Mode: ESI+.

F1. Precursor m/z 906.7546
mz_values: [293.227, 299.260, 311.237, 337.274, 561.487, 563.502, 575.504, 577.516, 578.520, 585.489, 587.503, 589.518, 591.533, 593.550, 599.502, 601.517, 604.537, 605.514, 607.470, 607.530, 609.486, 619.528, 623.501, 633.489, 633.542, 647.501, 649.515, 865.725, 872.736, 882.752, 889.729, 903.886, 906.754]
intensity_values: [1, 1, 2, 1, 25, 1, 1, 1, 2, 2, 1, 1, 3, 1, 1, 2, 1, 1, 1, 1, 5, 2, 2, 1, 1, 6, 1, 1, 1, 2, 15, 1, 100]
label: [null, null, "C22H31O+", null, "C36H65O4+", null, "C37H67O4+", "C37H69O4+", null, "C38H65O4+", null, null, "C38H71O4+", null, null, "C39H69O4+", null, null, null, null, "C40H65O4+", "C39H71O5+", "C41H67O4+", "C42H65O4+", null, "C43H67O4+", null, null, null, null, "C58H97O6+ (NH3 lost)", null, "C58H100NO6+ precursor"]
Annotation?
Lipid: TG 55:8 (C58H96O6, [M+NH4]+). Observed at 9.9 min.

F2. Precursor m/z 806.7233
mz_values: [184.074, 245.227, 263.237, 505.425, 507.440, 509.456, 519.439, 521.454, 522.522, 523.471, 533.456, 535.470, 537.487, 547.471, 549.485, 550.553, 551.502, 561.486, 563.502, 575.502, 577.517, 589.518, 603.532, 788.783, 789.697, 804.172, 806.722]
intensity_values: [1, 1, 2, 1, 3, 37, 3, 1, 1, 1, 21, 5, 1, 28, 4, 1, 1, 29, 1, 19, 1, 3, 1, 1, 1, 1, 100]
label: [null, null, "C18H31O+", null, "C32H59O4+", "C32H61O4+", "C33H59O4+", null, null, null, "C34H61O4+", "C34H63O4+", null, "C35H63O4+", "C35H65O4+", null, null, "C36H65O4+", null, "C37H67O4+", null, "C38H69O4+", null, null, null, null, "C50H96NO6+ precursor"]
Annotation?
[M+NH4]+ of TG 47:2, C50H92O6 (rule-based lipid annotation). Observed at 9.9 min.

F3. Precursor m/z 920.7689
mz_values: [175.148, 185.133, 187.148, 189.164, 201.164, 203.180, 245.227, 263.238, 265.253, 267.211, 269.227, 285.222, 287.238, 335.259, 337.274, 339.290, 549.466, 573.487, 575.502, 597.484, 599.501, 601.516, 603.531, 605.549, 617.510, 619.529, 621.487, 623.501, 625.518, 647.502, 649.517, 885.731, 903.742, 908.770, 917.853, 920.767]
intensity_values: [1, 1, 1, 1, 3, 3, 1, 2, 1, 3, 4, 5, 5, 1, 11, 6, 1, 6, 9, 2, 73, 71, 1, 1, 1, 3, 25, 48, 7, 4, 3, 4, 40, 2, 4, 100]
label: [null, null, null, null, null, "C15H23+", null, null, null, "C20H27+", "C20H29+", "C20H29O+", "C20H31O+", null, "C21H37O3+", "C21H39O3+", null, "C37H65O4+", "C37H67O4+", null, "C39H67O4+", "C39H69O4+", null, null, null, null, "C41H65O4+", "C41H67O4+", "C41H69O4+", "C43H67O4+", null, "C59H97O5+ (H2O + NH3 lost)", "C59H99O6+ (NH3 lost)", null, null, "C59H102NO6+ precursor"]
Which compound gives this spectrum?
[M+NH4]+ of TG 56:8, C59H98O6 (rule-based lipid annotation). Observed at 10.0 min.

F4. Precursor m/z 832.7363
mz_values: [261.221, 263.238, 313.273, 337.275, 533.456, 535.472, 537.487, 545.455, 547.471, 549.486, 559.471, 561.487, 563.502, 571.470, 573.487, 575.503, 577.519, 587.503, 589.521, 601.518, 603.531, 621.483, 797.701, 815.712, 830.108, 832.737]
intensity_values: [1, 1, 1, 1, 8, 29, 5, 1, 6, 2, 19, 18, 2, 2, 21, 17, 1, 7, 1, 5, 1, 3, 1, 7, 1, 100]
label: [null, "C18H31O+", null, null, "C34H61O4+", "C34H63O4+", "C34H65O4+", null, "C35H63O4+", "C35H65O4+", "C36H63O4+", "C36H65O4+", "C36H67O4+", null, "C37H65O4+", "C37H67O4+", null, "C38H67O4+", null, "C39H69O4+", null, null, "C52H93O5+ (H2O + NH3 lost)", "C52H95O6+ (NH3 lost)", null, "C52H98NO6+ precursor"]
Identity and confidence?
[M+NH4]+ of TG 49:3, C52H94O6 (rule-based lipid annotation). Observed at 10.0 min.

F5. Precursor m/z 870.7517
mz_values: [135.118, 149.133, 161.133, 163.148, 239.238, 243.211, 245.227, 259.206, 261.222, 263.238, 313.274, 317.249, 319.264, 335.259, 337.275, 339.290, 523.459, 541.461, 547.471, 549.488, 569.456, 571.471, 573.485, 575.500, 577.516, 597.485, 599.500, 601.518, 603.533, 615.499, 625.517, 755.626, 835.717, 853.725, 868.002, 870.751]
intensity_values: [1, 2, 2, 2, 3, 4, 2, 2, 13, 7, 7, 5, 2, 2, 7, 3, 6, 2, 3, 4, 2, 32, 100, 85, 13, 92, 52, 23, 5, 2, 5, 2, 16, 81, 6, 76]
label: [null, null, null, null, null, null, null, null, "C18H29O+", "C18H31O+", "C19H37O3+", "C21H33O2+", null, null, "C21H37O3+", null, null, null, null, "C35H65O4+", null, "C37H63O4+", null, null, null, "C39H65O4+", "C39H67O4+", "C39H69O4+", "C39H71O4+", null, "C41H69O4+", null, "C55H95O5+ (H2O + NH3 lost)", "C55H97O6+ (NH3 lost)", null, "C55H100NO6+ precursor"]
Which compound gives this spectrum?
Level 3: TG 52:5 | C55H96O6 | [M+NH4]+. Sum composition; the individual chains are not resolved. Observed at 10.0 min.

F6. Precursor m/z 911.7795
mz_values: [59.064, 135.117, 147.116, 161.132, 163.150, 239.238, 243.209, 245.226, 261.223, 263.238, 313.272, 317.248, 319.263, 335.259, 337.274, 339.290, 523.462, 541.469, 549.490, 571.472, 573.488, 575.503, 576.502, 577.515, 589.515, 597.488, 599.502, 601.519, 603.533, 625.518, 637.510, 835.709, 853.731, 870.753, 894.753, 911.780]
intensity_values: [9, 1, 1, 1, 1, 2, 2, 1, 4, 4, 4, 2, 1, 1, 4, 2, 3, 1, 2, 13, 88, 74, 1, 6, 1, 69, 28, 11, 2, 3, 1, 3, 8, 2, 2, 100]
label: [null, null, null, null, null, null, null, null, "C18H29O+", "C18H31O+", "C19H37O3+", null, null, null, "C21H37O3+", null, null, null, null, "C37H63O4+", "C37H65O4+", null, null, "C32H69N2O6+", null, null, null, null, null, null, null, null, "C55H97O6+ (C2H6N2 lost)", null, null, "C57H103N2O6+ precursor"]
What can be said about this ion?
Ion formula C57H103N2O6+; adduct and structure open. This ion alone may not settle the call. Observed at 10.0 min.

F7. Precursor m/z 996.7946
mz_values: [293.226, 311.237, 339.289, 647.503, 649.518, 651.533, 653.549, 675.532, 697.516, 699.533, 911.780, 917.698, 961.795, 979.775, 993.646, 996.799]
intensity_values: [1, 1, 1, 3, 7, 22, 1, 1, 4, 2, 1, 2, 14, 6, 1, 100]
label: [null, "C22H31O+", null, "C43H67O4+", "C43H69O4+", "C43H71O4+", null, null, "C47H69O4+", "C47H71O4+", null, null, null, "C65H103O6+ (NH3 lost)", null, "C65H106NO6+ precursor"]
Best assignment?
triacylglycerol; TG 62:12; C65H102O6; [M+NH4]+. Observed at 10.0 min.

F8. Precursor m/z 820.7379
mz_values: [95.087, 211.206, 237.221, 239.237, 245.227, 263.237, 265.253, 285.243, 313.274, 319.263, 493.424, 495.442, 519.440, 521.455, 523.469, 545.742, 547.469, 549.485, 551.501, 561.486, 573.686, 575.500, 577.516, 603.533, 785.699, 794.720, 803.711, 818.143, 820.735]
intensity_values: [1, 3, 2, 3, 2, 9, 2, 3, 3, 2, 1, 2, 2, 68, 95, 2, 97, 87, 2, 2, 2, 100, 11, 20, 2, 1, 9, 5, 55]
label: [null, null, null, null, null, "C18H31O+", null, null, null, null, null, null, null, "C33H61O4+", null, null, null, "C35H65O4+", null, null, null, null, null, "C39H71O4+", null, null, "C51H95O6+ (NH3 lost)", null, "C51H98NO6+ precursor"]
Identity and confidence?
Level 3: TG 48:2 | C51H94O6 | [M+NH4]+. Sum composition; the individual chains are not resolved. Observed at 10.0 min.

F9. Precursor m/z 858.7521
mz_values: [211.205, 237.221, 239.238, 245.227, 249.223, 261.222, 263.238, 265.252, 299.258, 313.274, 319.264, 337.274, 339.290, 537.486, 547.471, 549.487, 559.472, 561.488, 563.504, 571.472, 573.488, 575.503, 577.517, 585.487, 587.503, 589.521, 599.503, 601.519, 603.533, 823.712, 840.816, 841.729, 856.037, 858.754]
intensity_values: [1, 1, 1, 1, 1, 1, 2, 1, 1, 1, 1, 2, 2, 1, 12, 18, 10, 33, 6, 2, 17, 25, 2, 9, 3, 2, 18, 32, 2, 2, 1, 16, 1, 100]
label: [null, null, null, null, null, null, "C18H31O+", null, null, null, null, "C21H37O3+", "C21H39O3+", null, "C35H63O4+", "C35H65O4+", "C36H63O4+", "C36H65O4+", "C36H67O4+", "C37H63O4+", "C37H65O4+", "C37H67O4+", "C37H69O4+", "C38H65O4+", "C38H67O4+", "C38H69O4+", "C39H67O4+", "C39H69O4+", "C39H71O4+", null, null, "C54H97O6+ (NH3 lost)", null, "C54H100NO6+ precursor"]
Best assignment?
triacylglycerol; TG 51:4; C54H96O6; [M+NH4]+. Only the total of carbons and double bonds is known. Observed at 10.1 min.

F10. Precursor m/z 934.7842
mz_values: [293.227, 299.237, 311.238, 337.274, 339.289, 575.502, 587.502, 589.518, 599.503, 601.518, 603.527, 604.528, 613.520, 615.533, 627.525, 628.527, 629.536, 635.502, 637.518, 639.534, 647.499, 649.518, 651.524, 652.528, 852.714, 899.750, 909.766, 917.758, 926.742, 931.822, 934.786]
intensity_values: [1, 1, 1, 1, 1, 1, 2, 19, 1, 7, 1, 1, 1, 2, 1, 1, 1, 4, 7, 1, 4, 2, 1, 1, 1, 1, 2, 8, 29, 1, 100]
label: [null, null, null, null, null, null, "C38H67O4+", "C38H69O4+", null, "C39H69O4+", null, null, "C40H69O4+", "C40H71O4+", null, null, null, "C42H67O4+", "C42H69O4+", null, null, "C43H69O4+", null, null, null, null, null, "C60H101O6+ (NH3 lost)", null, null, "C60H104NO6+ precursor"]
Identity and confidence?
Lipid: TG 57:8 (C60H100O6, [M+NH4]+). Observed at 10.1 min.

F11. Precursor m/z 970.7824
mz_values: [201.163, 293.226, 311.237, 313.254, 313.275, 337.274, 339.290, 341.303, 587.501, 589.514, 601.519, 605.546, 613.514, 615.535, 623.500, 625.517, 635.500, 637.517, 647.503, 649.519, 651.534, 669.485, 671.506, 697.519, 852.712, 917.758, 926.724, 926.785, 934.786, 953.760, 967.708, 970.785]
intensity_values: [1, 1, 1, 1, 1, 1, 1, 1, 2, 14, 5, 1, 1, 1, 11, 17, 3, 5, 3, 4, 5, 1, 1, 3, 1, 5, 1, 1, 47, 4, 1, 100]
label: [null, null, null, null, null, null, null, null, null, "C36H70NaO4+", null, null, null, null, null, null, "C40H68NaO4+", null, null, null, null, null, null, "C45H70NaO4+", null, null, null, null, null, "C61H102NaO6+ (NH3 lost)", null, "C61H105NNaO6+ precursor"]
Identity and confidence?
Ion formula C61H105NNaO6+; adduct and structure open. This ion alone may not settle the call. Observed at 10.1 min.

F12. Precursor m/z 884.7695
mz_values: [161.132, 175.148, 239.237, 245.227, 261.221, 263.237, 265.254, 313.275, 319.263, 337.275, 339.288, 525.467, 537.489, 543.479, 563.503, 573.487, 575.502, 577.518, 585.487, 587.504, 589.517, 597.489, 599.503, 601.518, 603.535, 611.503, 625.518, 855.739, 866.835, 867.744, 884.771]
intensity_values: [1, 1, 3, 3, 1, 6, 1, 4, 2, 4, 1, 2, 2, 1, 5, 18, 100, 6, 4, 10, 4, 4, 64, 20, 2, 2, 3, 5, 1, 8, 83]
label: [null, null, null, null, null, "C18H31O+", null, null, null, null, null, null, null, null, "C36H67O4+", "C37H65O4+", "C37H67O4+", "C37H69O4+", null, "C38H67O4+", "C38H69O4+", null, "C39H67O4+", "C39H69O4+", null, null, null, "C55H99O6+ (CH3N lost)", null, "C56H99O6+ (NH3 lost)", "C56H102NO6+ precursor"]
Annotation?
[M+NH4]+ of TG 53:5, C56H98O6 (rule-based lipid annotation). Observed at 10.1 min.

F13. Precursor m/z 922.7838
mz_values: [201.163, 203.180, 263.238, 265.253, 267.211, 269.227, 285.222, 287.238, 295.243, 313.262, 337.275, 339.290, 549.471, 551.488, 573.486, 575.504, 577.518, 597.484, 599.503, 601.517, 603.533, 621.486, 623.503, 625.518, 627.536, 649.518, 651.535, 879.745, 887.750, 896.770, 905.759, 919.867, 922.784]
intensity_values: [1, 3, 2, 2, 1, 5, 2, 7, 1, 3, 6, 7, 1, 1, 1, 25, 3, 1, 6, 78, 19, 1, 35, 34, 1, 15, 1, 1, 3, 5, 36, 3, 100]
label: [null, "C15H23+", null, null, null, "C20H29+", null, "C20H31O+", null, null, "C21H37O3+", "C21H39O3+", null, null, null, "C37H67O4+", "C37H69O4+", null, "C39H67O4+", "C39H69O4+", "C39H71O4+", null, "C41H67O4+", "C41H69O4+", null, "C43H69O4+", null, null, "C59H99O5+ (H2O + NH3 lost)", "C57H102NO6+ (C2H2 lost)", "C59H101O6+ (NH3 lost)", null, "C59H104NO6+ precursor"]
Best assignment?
Level 3: TG 56:7 | C59H100O6 | [M+NH4]+. Sum composition; the individual chains are not resolved. Observed at 10.1 min.

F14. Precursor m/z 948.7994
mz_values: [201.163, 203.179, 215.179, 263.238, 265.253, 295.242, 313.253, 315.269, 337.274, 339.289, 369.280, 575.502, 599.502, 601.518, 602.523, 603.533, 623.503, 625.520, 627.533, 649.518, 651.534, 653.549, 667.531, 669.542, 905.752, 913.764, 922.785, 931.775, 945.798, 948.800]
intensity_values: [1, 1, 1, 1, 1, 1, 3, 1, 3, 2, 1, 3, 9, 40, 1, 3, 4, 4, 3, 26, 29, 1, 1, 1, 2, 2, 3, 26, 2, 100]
label: [null, null, null, null, null, null, "C22H33O+", null, "C21H37O3+", "C21H39O3+", null, "C37H67O4+", "C39H67O4+", "C39H69O4+", null, "C39H71O4+", "C41H67O4+", "C41H69O4+", "C41H71O4+", "C43H69O4+", "C43H71O4+", null, null, null, null, "C61H101O5+ (H2O + NH3 lost)", "C59H104NO6+ (C2H2 lost)", "C61H103O6+ (NH3 lost)", null, "C61H106NO6+ precursor"]
What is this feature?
[M+NH4]+ of TG 58:8, C61H102O6 (rule-based lipid annotation). Observed at 10.1 min.

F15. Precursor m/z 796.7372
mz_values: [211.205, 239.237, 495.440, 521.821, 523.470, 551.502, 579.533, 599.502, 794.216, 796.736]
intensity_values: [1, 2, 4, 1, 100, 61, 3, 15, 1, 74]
label: [null, null, "C31H59O4+", null, "C33H63O4+", "C35H67O4+", null, null, null, "C49H98NO6+ precursor"]
What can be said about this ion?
[M+NH4]+ of TG 46:0, C49H94O6 (rule-based lipid annotation). Observed at 10.2 min.

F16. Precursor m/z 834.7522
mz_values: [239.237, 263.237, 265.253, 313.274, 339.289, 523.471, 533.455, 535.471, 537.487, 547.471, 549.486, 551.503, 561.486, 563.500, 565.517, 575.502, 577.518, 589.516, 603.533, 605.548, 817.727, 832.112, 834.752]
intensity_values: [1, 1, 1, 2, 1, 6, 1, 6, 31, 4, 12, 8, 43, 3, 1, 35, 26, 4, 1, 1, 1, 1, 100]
label: [null, null, null, "C19H37O3+", null, "C33H63O4+", null, "C34H63O4+", "C34H65O4+", "C35H63O4+", "C35H65O4+", "C35H67O4+", "C36H65O4+", null, null, "C37H67O4+", "C37H69O4+", "C38H69O4+", null, null, null, null, "C52H100NO6+ precursor"]
Annotation?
Level 3: TG 49:2 | C52H96O6 | [M+NH4]+. Observed at 10.2 min.

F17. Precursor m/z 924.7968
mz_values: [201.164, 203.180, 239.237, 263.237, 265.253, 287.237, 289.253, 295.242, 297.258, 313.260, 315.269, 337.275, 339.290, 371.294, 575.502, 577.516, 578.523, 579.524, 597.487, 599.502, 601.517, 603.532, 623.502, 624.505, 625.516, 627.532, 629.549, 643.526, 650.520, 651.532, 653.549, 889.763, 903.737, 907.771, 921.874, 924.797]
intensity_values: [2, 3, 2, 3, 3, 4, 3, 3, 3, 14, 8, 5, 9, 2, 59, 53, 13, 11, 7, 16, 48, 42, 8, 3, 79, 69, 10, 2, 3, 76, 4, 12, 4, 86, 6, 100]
label: [null, null, null, null, null, "C20H31O+", null, null, "C22H33+", null, "C22H35O+", "C21H37O3+", "C21H39O3+", null, "C37H67O4+", "C37H69O4+", null, null, "C39H65O4+", "C39H67O4+", "C39H69O4+", "C39H71O4+", "C41H67O4+", null, "C41H69O4+", "C41H71O4+", "C41H73O4+", null, null, "C43H71O4+", "C43H73O4+", "C59H101O5+ (H2O + NH3 lost)", null, "C59H103O6+ (NH3 lost)", null, "C59H106NO6+ precursor"]
Identity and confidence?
[M+NH4]+ of TG 56:6, C59H102O6 (rule-based lipid annotation). Observed at 10.3 min.

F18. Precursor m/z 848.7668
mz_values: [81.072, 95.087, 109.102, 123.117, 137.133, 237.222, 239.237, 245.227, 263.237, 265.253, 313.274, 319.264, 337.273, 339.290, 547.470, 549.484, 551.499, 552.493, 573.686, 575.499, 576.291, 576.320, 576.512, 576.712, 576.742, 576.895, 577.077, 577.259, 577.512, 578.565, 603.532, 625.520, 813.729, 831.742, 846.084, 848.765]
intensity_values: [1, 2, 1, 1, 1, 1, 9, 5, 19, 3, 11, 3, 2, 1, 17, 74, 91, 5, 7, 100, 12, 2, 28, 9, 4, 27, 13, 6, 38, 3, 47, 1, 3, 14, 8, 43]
label: [null, null, null, null, null, null, "C16H31O+", "C18H29+", "C18H31O+", null, "C19H37O3+", null, null, null, "C35H63O4+", null, null, null, null, null, null, null, "C37H68O4+•", null, null, null, null, null, null, null, null, null, null, "C53H99O6+ (NH3 lost)", null, "C53H102NO6+ precursor"]
What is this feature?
Lipid: TG 50:2 (C53H98O6, [M+NH4]+). Observed at 10.3 min.

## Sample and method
Organism: Rattus norvegicus
Study design: Rats received bilateral rotator cuff tears of the supraspinatus muscle. Muscle lipidomes were profiled at 0, 10, 30 and 60 days after surgery to follow changes over time.
Preparation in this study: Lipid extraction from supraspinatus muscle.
Setting: right shoulder
Health: rotator cuff tear
Material: supraspinatus muscle
Time: 60 days after surgery
Study: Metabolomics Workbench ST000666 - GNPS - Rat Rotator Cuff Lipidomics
